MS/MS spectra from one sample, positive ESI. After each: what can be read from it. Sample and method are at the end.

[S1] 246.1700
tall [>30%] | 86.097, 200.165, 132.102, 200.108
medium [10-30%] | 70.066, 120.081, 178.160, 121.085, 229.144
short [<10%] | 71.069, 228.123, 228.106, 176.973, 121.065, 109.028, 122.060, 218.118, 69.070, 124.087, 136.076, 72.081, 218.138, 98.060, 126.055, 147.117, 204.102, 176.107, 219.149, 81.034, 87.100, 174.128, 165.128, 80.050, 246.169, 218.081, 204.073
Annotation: Composition C12H24NO4+; not identified further. Class: Carboxylic acids and derivatives. Eluted at 11.2 min.
Peak assignments: 69.070 = C5H9+ loss of C7H15NO4 | 70.066 = C4H8N+ loss of C8H16O4 | 72.081 = C4H10N+ loss of C8H14O4 | 86.097 = C5H12N+ loss of C7H12O4 | 98.060 = C5H8NO+ loss of C7H16O3 | 109.028 = C6H5O2+ loss of C6H19NO2 | 120.081 = C8H10N+ loss of C4H14O4 | 121.065 = C8H9O+ loss of C4H15NO3 | 122.060 = C7H8NO+ loss of C5H16O3 | 132.102 = C6H14NO2+ loss of C6H10O2 | 200.165 = C11H22NO2+ loss of CH2O2 | 229.144 = C12H21O4+ loss of NH3 | 246.169 = precursor

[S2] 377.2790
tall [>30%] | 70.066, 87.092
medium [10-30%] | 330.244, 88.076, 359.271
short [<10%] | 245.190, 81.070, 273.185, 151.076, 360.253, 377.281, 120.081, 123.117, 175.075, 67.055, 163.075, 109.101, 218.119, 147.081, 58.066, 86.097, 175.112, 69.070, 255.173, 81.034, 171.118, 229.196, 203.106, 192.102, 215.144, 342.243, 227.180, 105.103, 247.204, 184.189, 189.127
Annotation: Composition C22H37N2O3+; not identified further. Eluted at 11.2 min.
Peak assignments: 58.066 = C3H8N+ | 67.055 = C5H7+ | 69.070 = C5H9+ | 70.066 = C4H8N+ | 81.070 = C6H9+ | 86.097 = C5H12N+ | 87.092 = C4H11N2+ | 88.076 = C4H10NO+ | 109.101 = C8H13+ | 120.081 = C8H10N+ | 123.117 = C9H15+ | 147.081 = C10H11O+ | 151.076 = C9H11O2+ | 175.075 = C11H11O2+ | 175.112 = C12H15O+ | 218.119 = C13H16NO2+ loss of C9H21NO | 245.190 = C17H25O+ loss of C5H12N2O2 | 330.244 = C21H32NO2+ loss of CH5NO | 359.271 = C22H35N2O2+ loss of H2O | 377.281 = precursor

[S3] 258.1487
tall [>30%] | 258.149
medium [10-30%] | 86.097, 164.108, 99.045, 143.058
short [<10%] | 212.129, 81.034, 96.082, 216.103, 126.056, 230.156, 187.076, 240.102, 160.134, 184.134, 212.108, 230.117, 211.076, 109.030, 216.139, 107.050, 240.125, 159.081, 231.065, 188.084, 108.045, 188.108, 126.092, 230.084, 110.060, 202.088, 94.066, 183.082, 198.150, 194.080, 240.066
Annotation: Composition C16H20NO2+; not identified further. Eluted at 11.2 min.
Peak assignments: 81.034 = C5H5O+ loss of C11H15NO | 86.097 = C5H12N+ loss of C11H8O2 | 94.066 = C6H8N+ loss of C10H12O2 | 96.082 = C6H10N+ loss of C10H10O2 | 99.045 = C5H7O2+ loss of C11H13N | 107.050 = C7H7O+ loss of C9H13NO | 108.045 = C6H6NO+ loss of C10H14O | 109.030 = C6H5O2+ loss of C10H15N | 110.060 = C6H8NO+ loss of C10H12O | 126.056 = C6H8NO2+ loss of C10H12 | 126.092 = C7H12NO+ loss of C9H8O | 159.081 = C11H11O+ loss of C5H9NO | 164.108 = C10H14NO+ loss of C6H6O | 187.076 = C12H11O2+ loss of C4H9N | 188.084 = C12H12O2+• | 188.108 = C12H14NO+ loss of C4H6O | 202.088 = C12H12NO2+ loss of C4H8 | 212.108 = C14H14NO+ loss of C2H6O | 216.103 = C13H14NO2+ loss of C3H6 | 216.139 = C14H18NO+ loss of C2H2O | 230.156 = C15H20NO+ loss of CO | 258.149 = precursor
Candidates for C16H19NO2 [M+H]+, with the chance of each: Medifoxamine, CN(C)CC(Oc1ccccc1)Oc1ccccc1: 0.12 | N-(4-butylphenyl)-2-methylfuran-3-carboxamide, CCCCc1ccc(NC(=O)c2ccoc2C)cc1: 0.03 | other: 0.85

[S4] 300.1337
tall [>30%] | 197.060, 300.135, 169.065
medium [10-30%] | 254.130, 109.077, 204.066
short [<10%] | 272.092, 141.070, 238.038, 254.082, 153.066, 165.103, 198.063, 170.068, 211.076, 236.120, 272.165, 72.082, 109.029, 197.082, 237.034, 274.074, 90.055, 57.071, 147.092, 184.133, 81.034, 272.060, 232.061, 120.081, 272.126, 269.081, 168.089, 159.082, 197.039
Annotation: C16H18N3O3+ fits the precursor and fragments; [M+H]+ of C16H17N3O3. Structure not assigned. Eluted at 11.3 min.
Peak assignments: 109.077 = C6H9N2+ loss of C10H9NO3 | 141.070 = C11H9+ loss of C5H9N3O3 | 153.066 = C7H9N2O2+ loss of C9H9NO | 165.103 = C9H13N2O+ loss of C7H5NO2 | 169.065 = C12H9O+ loss of C4H9N3O2 | 197.060 = C13H9O2+ loss of C3H9N3O | 204.066 = C11H10NO3+ loss of C5H8N2 | 211.076 = C14H11O2+ loss of C2H7N3O | 254.082 = C15H12NO3+ loss of CH6N2 | 254.130 = C15H16N3O+ loss of CH2O2 | 300.135 = precursor

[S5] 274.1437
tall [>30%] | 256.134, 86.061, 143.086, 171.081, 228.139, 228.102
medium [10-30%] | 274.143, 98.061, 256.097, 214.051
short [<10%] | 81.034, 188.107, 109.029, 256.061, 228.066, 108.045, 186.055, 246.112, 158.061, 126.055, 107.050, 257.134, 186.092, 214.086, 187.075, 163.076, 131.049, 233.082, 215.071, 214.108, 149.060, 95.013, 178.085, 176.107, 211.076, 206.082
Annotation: Composition C16H20NO3+; not identified further. Eluted at 11.3 min.
Peak assignments: 81.034 = C5H5O+ loss of C11H15NO2 | 86.061 = C4H8NO+ loss of C12H12O2 | 98.061 = C5H8NO+ loss of C11H12O2 | 107.050 = C7H7O+ loss of C9H13NO2 | 108.045 = C6H6NO+ loss of C10H14O2 | 109.029 = C6H5O2+ loss of C10H15NO | 126.055 = C6H8NO2+ loss of C10H12O | 143.086 = C11H11+ loss of C5H9NO3 | 158.061 = C10H8NO+ loss of C6H12O2 | 171.081 = C12H11O+ loss of C4H9NO2 | 186.055 = C11H8NO2+ loss of C5H12O | 186.092 = C12H12NO+ loss of C4H8O2 | 188.107 = C12H14NO+ loss of C4H6O2 | 214.086 = C13H12NO2+ loss of C3H8O | 228.102 = C14H14NO2+ loss of C2H6O | 228.139 = C15H18NO+ loss of CH2O2 | 256.134 = C16H18NO2+ loss of H2O | 274.143 = precursor

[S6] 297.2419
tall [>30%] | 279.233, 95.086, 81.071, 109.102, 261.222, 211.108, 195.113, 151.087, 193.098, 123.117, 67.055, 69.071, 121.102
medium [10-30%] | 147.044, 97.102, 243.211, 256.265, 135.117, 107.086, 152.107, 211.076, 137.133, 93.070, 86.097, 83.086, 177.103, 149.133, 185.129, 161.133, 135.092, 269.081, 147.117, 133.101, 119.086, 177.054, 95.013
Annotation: Level 4: C18H33O3+. Eluted at 11.3 min.
Peak assignments: 67.055 = C5H7+ | 69.071 = C5H9+ | 81.071 = C6H9+ | 83.086 = C6H11+ | 93.070 = C7H9+ | 95.013 = C5H3O2+ | 95.086 = C7H11+ | 97.102 = C7H13+ | 107.086 = C8H11+ loss of C10H22O3 | 109.102 = C8H13+ loss of C10H20O3 | 119.086 = C9H11+ loss of C9H22O3 | 121.102 = C9H13+ loss of C9H20O3 | 123.117 = C9H15+ loss of C9H18O3 | 133.101 = C10H13+ loss of C8H20O3 | 135.117 = C10H15+ loss of C8H18O3 | 137.133 = C10H17+ loss of C8H16O3 | 147.117 = C11H15+ loss of C7H18O3 | 149.133 = C11H17+ loss of C7H16O3 | 161.133 = C12H17+ loss of C6H16O3 | 261.222 = C18H29O+ loss of 2 H2O | 279.233 = C18H31O2+ loss of H2O

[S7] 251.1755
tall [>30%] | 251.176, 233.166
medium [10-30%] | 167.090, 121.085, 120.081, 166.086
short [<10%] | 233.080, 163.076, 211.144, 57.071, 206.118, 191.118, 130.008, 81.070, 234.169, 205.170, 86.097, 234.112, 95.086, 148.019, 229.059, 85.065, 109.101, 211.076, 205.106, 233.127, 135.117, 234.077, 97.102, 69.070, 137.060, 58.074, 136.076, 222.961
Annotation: Composition C14H23N2O2+; not identified further. Eluted at 11.3 min.
Peak assignments: 57.071 = C4H9+ loss of C10H14N2O2 | 81.070 = C6H9+ loss of C8H14N2O2 | 120.081 = C8H10N+ loss of C6H13NO2 | 163.076 = C10H11O2+ loss of C4H12N2 | 166.086 = C9H12NO2+ loss of C5H11N | 191.118 = C11H15N2O+ loss of C3H8O | 206.118 = C12H16NO2+ loss of C2H7N | 211.144 = C11H19N2O2+ loss of C3H4 | 233.166 = C14H21N2O+ loss of H2O | 251.176 = precursor

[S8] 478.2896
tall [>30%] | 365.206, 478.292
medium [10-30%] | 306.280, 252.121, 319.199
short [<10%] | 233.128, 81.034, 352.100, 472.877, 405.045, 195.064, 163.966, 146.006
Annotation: Ion C23H41N3NaO6+, likely [M+Na]+ of C23H41N3O6; structure open. Eluted at 11.3 min.
Peak assignments: 81.034 = C5H5O+ | 306.280 = C20H36NO+ loss of C3H5N2NaO5 | 365.206 = C17H30N2NaO5+ loss of C6H11NO | 478.292 = precursor

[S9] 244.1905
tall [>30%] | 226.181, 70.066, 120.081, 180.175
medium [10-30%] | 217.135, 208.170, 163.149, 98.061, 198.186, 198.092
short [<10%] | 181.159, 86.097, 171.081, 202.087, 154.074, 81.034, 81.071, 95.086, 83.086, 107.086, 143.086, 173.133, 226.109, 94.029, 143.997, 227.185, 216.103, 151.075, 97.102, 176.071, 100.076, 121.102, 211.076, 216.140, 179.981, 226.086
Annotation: Ion C13H26NO3+, likely [M+H]+ of C13H25NO3; structure open. Eluted at 11.3 min.
Peak assignments: 70.066 = C4H8N+ loss of C9H18O3 | 81.034 = C5H5O+ loss of C8H21NO2 | 81.071 = C6H9+ loss of C7H17NO3 | 83.086 = C6H11+ loss of C7H15NO3 | 86.097 = C5H12N+ loss of C8H14O3 | 94.029 = C5H4NO+ loss of C8H22O2 | 95.086 = C7H11+ loss of C6H15NO3 | 98.061 = C5H8NO+ loss of C8H18O2 | 107.086 = C8H11+ loss of C5H15NO3 | 120.081 = C8H10N+ loss of C5H16O3 | 163.149 = C12H19+ loss of CH7NO3 | 173.133 = C13H17+ loss of H9NO3 | 180.175 = C12H22N+ loss of CH2O2 + H2O | 181.159 = C12H21O+ loss of CH5NO2 | 198.186 = C12H24NO+ loss of CH2O2 | 208.170 = C13H22NO+ loss of 2 H2O | 226.181 = C13H24NO2+ loss of H2O

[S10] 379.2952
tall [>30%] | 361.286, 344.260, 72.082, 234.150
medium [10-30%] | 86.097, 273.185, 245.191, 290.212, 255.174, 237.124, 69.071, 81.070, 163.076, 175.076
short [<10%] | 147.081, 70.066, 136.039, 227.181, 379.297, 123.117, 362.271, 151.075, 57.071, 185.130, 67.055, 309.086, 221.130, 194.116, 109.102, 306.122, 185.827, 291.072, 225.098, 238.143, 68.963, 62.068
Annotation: Ion C22H39N2O3+, likely [M+H]+ of C22H38N2O3; structure open. Eluted at 11.4 min.
Peak assignments: 57.071 = C4H9+ | 67.055 = C5H7+ | 69.071 = C5H9+ | 70.066 = C4H8N+ | 72.082 = C4H10N+ | 81.070 = C6H9+ | 86.097 = C5H12N+ | 109.102 = C8H13+ | 123.117 = C9H15+ | 136.039 = C7H6NO2+ | 147.081 = C10H11O+ | 151.075 = C9H11O2+ | 163.076 = C10H11O2+ | 175.076 = C11H11O2+ | 185.130 = C9H17N2O2+ loss of C13H22O | 221.130 = C12H17N2O2+ loss of C10H22O | 234.150 = C14H20NO2+ loss of C8H19NO | 237.124 = C12H17N2O3+ loss of C10H22 | 245.191 = C17H25O+ loss of C5H14N2O2 | 344.260 = C22H34NO2+ loss of H2O + NH3 | 361.286 = C22H37N2O2+ loss of H2O | 362.271 = C22H36NO3+ loss of NH3 | 379.297 = precursor

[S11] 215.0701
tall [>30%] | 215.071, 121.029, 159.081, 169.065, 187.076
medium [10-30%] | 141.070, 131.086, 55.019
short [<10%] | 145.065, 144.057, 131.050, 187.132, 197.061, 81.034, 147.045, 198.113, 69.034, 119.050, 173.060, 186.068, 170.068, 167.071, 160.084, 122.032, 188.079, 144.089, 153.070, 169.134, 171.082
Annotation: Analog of Plumbagin (CC1=CC(=O)c2c(O)cccc2C1=O); mass difference +26.0157, +C2H2. (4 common, 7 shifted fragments) Formula C13H10O3, [M+H]+. The link is tentative. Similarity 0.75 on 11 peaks. Eluted at 11.4 min.
Peak assignments: 121.029 = C7H5O2+ loss of C6H6O | 141.070 = C11H9+ loss of C2H2O3 | 144.057 = C10H8O+• | 147.045 = C9H7O2+ loss of C4H4O | 159.081 = C11H11O+ loss of C2O2 | 169.065 = C12H9O+ loss of CH2O2 | 173.060 = C11H9O2+ loss of C2H2O | 187.076 = C12H11O2+ loss of CO | 197.061 = C13H9O2+ loss of H2O | 215.071 = precursor

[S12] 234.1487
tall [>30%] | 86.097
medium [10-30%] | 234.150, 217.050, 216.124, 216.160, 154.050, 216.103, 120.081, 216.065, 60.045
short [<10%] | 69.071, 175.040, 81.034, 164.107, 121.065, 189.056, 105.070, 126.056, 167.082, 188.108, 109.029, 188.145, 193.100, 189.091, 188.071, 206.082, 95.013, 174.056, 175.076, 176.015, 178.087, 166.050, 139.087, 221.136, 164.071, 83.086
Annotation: Composition C14H20NO2+; not identified further. Eluted at 11.4 min.
Peak assignments: 60.045 = C2H6NO+ loss of C12H14O | 69.071 = C5H9+ loss of C9H11NO2 | 81.034 = C5H5O+ loss of C9H15NO | 86.097 = C5H12N+ loss of C9H8O2 | 105.070 = C8H9+ loss of C6H11NO2 | 109.029 = C6H5O2+ loss of C8H15N | 120.081 = C8H10N+ loss of C6H10O2 | 121.065 = C8H9O+ loss of C6H11NO | 126.056 = C6H8NO2+ loss of C8H12 | 164.107 = C10H14NO+ loss of C4H6O | 188.108 = C12H14NO+ loss of C2H6O | 188.145 = C13H18N+ loss of CH2O2 | 234.150 = precursor

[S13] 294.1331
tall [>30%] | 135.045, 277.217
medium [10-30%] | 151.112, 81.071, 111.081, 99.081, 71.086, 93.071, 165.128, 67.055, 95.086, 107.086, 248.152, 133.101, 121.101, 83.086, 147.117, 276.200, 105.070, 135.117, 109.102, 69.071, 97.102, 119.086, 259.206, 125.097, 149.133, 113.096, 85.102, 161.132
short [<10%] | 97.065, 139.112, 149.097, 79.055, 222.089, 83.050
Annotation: Composition C15H20NO5+; not identified further. Eluted at 11.5 min.
Peak assignments: 67.055 = C5H7+ | 69.071 = C5H9+ | 71.086 = C5H11+ | 79.055 = C6H7+ | 81.071 = C6H9+ | 83.050 = C5H7O+ | 83.086 = C6H11+ | 85.102 = C6H13+ | 93.071 = C7H9+ | 95.086 = C7H11+ loss of C8H9NO5 | 97.065 = C6H9O+ loss of C9H11NO4 | 97.102 = C7H13+ loss of C8H7NO5 | 99.081 = C6H11O+ loss of C9H9NO4 | 105.070 = C8H9+ loss of C7H11NO5 | 107.086 = C8H11+ loss of C7H9NO5 | 109.102 = C8H13+ loss of C7H7NO5 | 111.081 = C7H11O+ loss of C8H9NO4 | 113.096 = C7H13O+ loss of C8H7NO4 | 119.086 = C9H11+ loss of C6H9NO5 | 121.101 = C9H13+ loss of C6H7NO5 | 125.097 = C8H13O+ loss of C7H7NO4 | 133.101 = C10H13+ loss of C5H7NO5 | 135.045 = C8H7O2+ loss of C7H13NO3 | 135.117 = C10H15+ loss of C5H5NO5 | 139.112 = C9H15O+ loss of C6H5NO4 | 147.117 = C11H15+ loss of C4H5NO5 | 149.097 = C10H13O+ loss of C5H7NO4 | 149.133 = C11H17+ loss of C4H3NO5 | 151.112 = C10H15O+ loss of C5H5NO4 | 161.132 = C12H17+ loss of C3H3NO5 | 165.128 = C11H17O+ loss of C4H3NO4

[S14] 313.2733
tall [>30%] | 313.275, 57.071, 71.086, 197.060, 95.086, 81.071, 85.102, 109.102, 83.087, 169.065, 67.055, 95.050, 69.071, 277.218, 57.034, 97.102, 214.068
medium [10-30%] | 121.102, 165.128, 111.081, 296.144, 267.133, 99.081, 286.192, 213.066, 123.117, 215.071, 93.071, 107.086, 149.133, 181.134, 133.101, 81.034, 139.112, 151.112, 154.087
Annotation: Composition C19H37O3+; not identified further. Eluted at 11.6 min.
Peak assignments: 57.034 = C3H5O+ | 57.071 = C4H9+ | 67.055 = C5H7+ | 69.071 = C5H9+ | 71.086 = C5H11+ | 81.034 = C5H5O+ | 81.071 = C6H9+ | 83.087 = C6H11+ | 85.102 = C6H13+ | 93.071 = C7H9+ | 95.050 = C6H7O+ | 95.086 = C7H11+ | 97.102 = C7H13+ | 99.081 = C6H11O+ | 107.086 = C8H11+ | 109.102 = C8H13+ | 111.081 = C7H11O+ | 121.102 = C9H13+ loss of C10H24O3 | 123.117 = C9H15+ loss of C10H22O3 | 133.101 = C10H13+ loss of C9H24O3 | 139.112 = C9H15O+ loss of C10H22O2 | 149.133 = C11H17+ loss of C8H20O3 | 151.112 = C10H15O+ loss of C9H22O2 | 165.128 = C11H17O+ loss of C8H20O2 | 313.275 = precursor

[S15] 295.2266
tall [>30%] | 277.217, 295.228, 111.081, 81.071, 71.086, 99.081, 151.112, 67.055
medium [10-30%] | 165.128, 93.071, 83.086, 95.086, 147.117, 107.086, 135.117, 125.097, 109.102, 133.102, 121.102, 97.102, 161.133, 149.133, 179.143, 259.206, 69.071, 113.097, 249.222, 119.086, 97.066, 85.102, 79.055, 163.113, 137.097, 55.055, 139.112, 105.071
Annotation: Composition C18H31O3+; not identified further. Eluted at 11.6 min.
Peak assignments: 55.055 = C4H7+ | 67.055 = C5H7+ | 69.071 = C5H9+ | 71.086 = C5H11+ | 79.055 = C6H7+ | 81.071 = C6H9+ | 83.086 = C6H11+ | 85.102 = C6H13+ | 93.071 = C7H9+ | 95.086 = C7H11+ | 97.066 = C6H9O+ loss of C12H22O2 | 97.102 = C7H13+ loss of C11H18O3 | 99.081 = C6H11O+ loss of C12H20O2 | 105.071 = C8H9+ loss of C10H22O3 | 107.086 = C8H11+ loss of C10H20O3 | 109.102 = C8H13+ loss of C10H18O3 | 111.081 = C7H11O+ loss of C11H20O2 | 113.097 = C7H13O+ loss of C11H18O2 | 119.086 = C9H11+ loss of C9H20O3 | 121.102 = C9H13+ loss of C9H18O3 | 125.097 = C8H13O+ loss of C10H18O2 | 133.102 = C10H13+ loss of C8H18O3 | 135.117 = C10H15+ loss of C8H16O3 | 137.097 = C9H13O+ loss of C9H18O2 | 139.112 = C9H15O+ loss of C9H16O2 | 147.117 = C11H15+ loss of C7H16O3 | 149.133 = C11H17+ loss of C7H14O3 | 151.112 = C10H15O+ loss of C8H16O2 | 161.133 = C12H17+ loss of C6H14O3 | 163.113 = C11H15O+ loss of C7H16O2 | 165.128 = C11H17O+ loss of C7H14O2 | 179.143 = C12H19O+ loss of C6H12O2 | 249.222 = C17H29O+ loss of CH2O2 | 259.206 = C18H27O+ loss of 2 H2O | 277.217 = C18H29O2+ loss of H2O | 295.228 = precursor

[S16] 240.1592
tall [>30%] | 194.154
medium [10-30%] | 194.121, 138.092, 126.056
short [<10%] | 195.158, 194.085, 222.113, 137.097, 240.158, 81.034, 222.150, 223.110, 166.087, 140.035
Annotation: Ion C13H22NO3+, likely [M+H]+ of C13H21NO3; structure open. Class: Carboxylic acids and derivatives. Eluted at 11.6 min.
Peak assignments: 126.056 = C6H8NO2+ loss of C7H14O | 138.092 = C8H12NO+ loss of C5H10O2 | 194.154 = C12H20NO+ loss of CH2O2 | 240.158 = precursor

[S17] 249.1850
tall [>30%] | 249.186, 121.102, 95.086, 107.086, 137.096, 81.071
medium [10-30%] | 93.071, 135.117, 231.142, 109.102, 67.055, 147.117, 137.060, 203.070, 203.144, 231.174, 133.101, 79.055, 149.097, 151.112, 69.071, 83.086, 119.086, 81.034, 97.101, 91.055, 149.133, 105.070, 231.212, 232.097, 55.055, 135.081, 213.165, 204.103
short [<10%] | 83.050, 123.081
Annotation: Composition C16H25O2+; not identified further. Eluted at 11.6 min.
Peak assignments: 55.055 = C4H7+ loss of C12H18O2 | 67.055 = C5H7+ loss of C11H18O2 | 69.071 = C5H9+ loss of C11H16O2 | 79.055 = C6H7+ loss of C10H18O2 | 81.034 = C5H5O+ loss of C11H20O | 81.071 = C6H9+ loss of C10H16O2 | 83.050 = C5H7O+ loss of C11H18O | 83.086 = C6H11+ loss of C10H14O2 | 91.055 = C7H7+ loss of C9H18O2 | 93.071 = C7H9+ loss of C9H16O2 | 95.086 = C7H11+ loss of C9H14O2 | 97.101 = C7H13+ loss of C9H12O2 | 105.070 = C8H9+ loss of C8H16O2 | 107.086 = C8H11+ loss of C8H14O2 | 109.102 = C8H13+ loss of C8H12O2 | 119.086 = C9H11+ loss of C7H14O2 | 121.102 = C9H13+ loss of C7H12O2 | 123.081 = C8H11O+ loss of C8H14O | 133.101 = C10H13+ loss of C6H12O2 | 135.081 = C9H11O+ loss of C7H14O | 135.117 = C10H15+ loss of C6H10O2 | 137.060 = C8H9O2+ loss of C8H16 | 137.096 = C9H13O+ loss of C7H12O | 147.117 = C11H15+ loss of C5H10O2 | 149.097 = C10H13O+ loss of C6H12O | 149.133 = C11H17+ loss of C5H8O2 | 151.112 = C10H15O+ loss of C6H10O | 203.144 = C14H19O+ loss of C2H6O | 213.165 = C16H21+ loss of 2 H2O | 231.174 = C16H23O+ loss of H2O | 249.186 = precursor

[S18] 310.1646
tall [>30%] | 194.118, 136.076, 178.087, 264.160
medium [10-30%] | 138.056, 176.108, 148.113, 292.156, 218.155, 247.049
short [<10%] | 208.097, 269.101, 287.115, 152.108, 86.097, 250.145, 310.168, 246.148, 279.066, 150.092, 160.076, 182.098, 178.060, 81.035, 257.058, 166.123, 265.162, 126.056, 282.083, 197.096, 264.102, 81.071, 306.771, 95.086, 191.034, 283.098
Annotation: Tentative composition C16H24NO5+. Eluted at 11.6 min.
Peak assignments: 81.035 = C5H5O+ | 81.071 = C6H9+ | 86.097 = C5H12N+ | 126.056 = C6H8NO2+ loss of C10H16O3 | 136.076 = C8H10NO+ loss of C8H14O4 | 138.056 = C7H8NO2+ loss of C9H16O3 | 148.113 = C10H14N+ loss of C6H10O5 | 150.092 = C9H12NO+ loss of C7H12O4 | 152.108 = C9H14NO+ loss of C7H10O4 | 160.076 = C10H10NO+ loss of C6H14O4 | 166.123 = C10H16NO+ loss of C6H8O4 | 176.108 = C11H14NO+ loss of C5H10O4 | 178.087 = C10H12NO2+ loss of C6H12O3 | 182.098 = C13H12N+ loss of C3H12O5 | 194.118 = C11H16NO2+ loss of C5H8O3 | 208.097 = C11H14NO3+ loss of C5H10O2 | 218.155 = C14H20NO+ loss of C2H4O4 | 250.145 = C14H20NO3+ loss of C2H4O2 | 264.160 = C15H22NO3+ loss of CH2O2 | 292.156 = C16H22NO4+ loss of H2O | 310.168 = precursor

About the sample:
Source given for the study: cereal vinegar sediment (food)
Mass spectrometer: Q Exactive HF-X
Method: positive mode, HSS T3, Q Exactive HF-X
Material: cereal vinegar sediment
Extract: 80% methanol
Project: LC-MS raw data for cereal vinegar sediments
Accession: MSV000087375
